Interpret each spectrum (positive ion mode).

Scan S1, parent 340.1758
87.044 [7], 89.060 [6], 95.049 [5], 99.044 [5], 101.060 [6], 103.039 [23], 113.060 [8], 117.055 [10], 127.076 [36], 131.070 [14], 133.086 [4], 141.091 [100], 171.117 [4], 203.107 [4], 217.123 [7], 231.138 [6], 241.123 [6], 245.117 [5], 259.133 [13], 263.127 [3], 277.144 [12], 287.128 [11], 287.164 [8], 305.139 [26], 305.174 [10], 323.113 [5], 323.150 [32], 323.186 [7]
Ion formula C17H26NO6+; adduct and structure open. It comes off at 5.1 min.
Peak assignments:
87.044: C4H7O2+
89.060: C4H9O2+
95.049: C6H7O+
99.044: C5H7O2+
101.060: C5H9O2+
103.039: C4H7O3+
113.060: C6H9O2+
117.055: C5H9O3+
127.076: C7H11O2+
131.070: C6H11O3+
141.091: C8H13O2+
217.123: C14H17O2+
231.138: C15H19O2+
241.123: C16H17O2+
245.117: C15H17O3+
259.133: C16H19O3+
277.144: C16H21O4+
287.128: C17H19O4+
305.139: C17H21O5+
323.150: C17H23O6+

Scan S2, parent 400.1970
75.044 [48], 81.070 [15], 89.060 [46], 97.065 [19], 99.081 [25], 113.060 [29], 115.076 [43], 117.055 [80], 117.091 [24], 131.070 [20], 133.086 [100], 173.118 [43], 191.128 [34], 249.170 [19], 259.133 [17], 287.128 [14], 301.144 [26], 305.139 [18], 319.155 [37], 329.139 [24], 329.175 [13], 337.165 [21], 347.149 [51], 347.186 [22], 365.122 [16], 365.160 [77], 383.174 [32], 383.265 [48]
C19H30NO8+; most likely C19H26O8 as [M+NH4]+. No structure assigned. It comes off at 5.1 min.
Peak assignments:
75.044: C3H7O2+
81.070: C6H9+
89.060: C4H9O2+
97.065: C6H9O+
99.081: C6H11O+
113.060: C6H9O2+
115.076: C6H11O2+
117.055: C5H9O3+
117.091: C6H13O2+
131.070: C6H11O3+
173.118: C9H17O3+
191.128: C9H19O4+
249.170: C12H25O5+
259.133: C16H19O3+
287.128: C17H19O4+
301.144: C18H21O4+
305.139: C17H21O5+
319.155: C18H23O5+
329.139: C19H21O5+
337.165: C18H25O6+
347.149: C19H23O6+
365.160: C19H25O7+

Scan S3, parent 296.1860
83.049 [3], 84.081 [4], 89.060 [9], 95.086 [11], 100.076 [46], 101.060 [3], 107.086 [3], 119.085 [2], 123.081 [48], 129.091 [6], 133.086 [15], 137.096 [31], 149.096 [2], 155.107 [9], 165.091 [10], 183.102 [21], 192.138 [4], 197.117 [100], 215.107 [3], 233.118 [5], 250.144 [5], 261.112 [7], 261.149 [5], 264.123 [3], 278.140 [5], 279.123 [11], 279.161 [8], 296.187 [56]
Ion formula C16H26NO4+; adduct and structure open. It comes off at 5.2 min.
Peak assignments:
95.086: C7H11+
100.076: C5H10NO+
123.081: C8H11O+
129.091: C7H13O2+
137.096: C9H13O+
155.107: C9H15O2+
165.091: C10H13O2+
183.102: C10H15O3+
197.117: C11H17O3+
233.118: C14H17O3+
250.144: C14H20NO3+
261.149: C16H21O3+
296.187: C16H26NO4+ precursor

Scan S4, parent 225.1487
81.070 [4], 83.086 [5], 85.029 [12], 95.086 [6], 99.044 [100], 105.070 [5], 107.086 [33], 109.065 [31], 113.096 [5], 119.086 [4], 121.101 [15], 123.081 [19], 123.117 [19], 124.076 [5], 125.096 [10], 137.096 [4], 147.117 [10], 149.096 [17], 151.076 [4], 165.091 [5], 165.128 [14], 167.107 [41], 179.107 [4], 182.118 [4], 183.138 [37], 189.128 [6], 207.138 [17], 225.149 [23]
Ion formula C13H21O3+; adduct and structure open. It comes off at 5.1 min.
Peak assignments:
81.070: C6H9+
83.086: C6H11+
85.029: C4H5O2+
95.086: C7H11+
99.044: C5H7O2+
105.070: C8H9+
107.086: C8H11+
109.065: C7H9O+
113.096: C7H13O+
119.086: C9H11+
123.081: C8H11O+
123.117: C9H15+
125.096: C8H13O+
137.096: C9H13O+
147.117: C11H15+
149.096: C10H13O+
165.091: C10H13O2+
165.128: C11H17O+
167.107: C10H15O2+
179.107: C11H15O2+
183.138: C11H19O2+
189.128: C13H17O+
207.138: C13H19O2+
225.149: C13H21O3+ precursor

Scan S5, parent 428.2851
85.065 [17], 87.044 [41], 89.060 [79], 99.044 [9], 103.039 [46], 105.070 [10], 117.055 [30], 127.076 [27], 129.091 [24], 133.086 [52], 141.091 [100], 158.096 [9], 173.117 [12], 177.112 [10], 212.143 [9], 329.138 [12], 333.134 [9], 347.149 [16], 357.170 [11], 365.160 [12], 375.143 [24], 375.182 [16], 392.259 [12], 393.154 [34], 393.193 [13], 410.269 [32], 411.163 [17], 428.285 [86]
C19H42NO9+; most likely C19H38O9 as [M+NH4]+. No structure assigned. It comes off at 5.1 min.
Candidates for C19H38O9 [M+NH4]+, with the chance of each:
C=CCOCCOCCOCCOCCOCCOCCOCCOCCO (0.26)
C=C(C)OCCOCCOCCOCCOCCOCCOCCOCCO (0.04)
other (0.70)
Peak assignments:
85.065: C5H9O+
87.044: C4H7O2+
89.060: C4H9O2+
99.044: C5H7O2+
103.039: C4H7O3+
105.070: C8H9+
117.055: C5H9O3+
127.076: C7H11O2+
129.091: C7H13O2+
141.091: C8H13O2+
158.096: C11H12N+
173.117: C9H17O3+
177.112: C8H17O4+
212.143: C15H18N+
428.285: C19H42NO9+ precursor

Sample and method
Source given for the study: Ocean Environmental Samples
MS platform: Q Exactive
Study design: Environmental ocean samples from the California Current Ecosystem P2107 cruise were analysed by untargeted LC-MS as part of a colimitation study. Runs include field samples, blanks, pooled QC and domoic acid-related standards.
Sample metadata: method: Q Exactive
Project: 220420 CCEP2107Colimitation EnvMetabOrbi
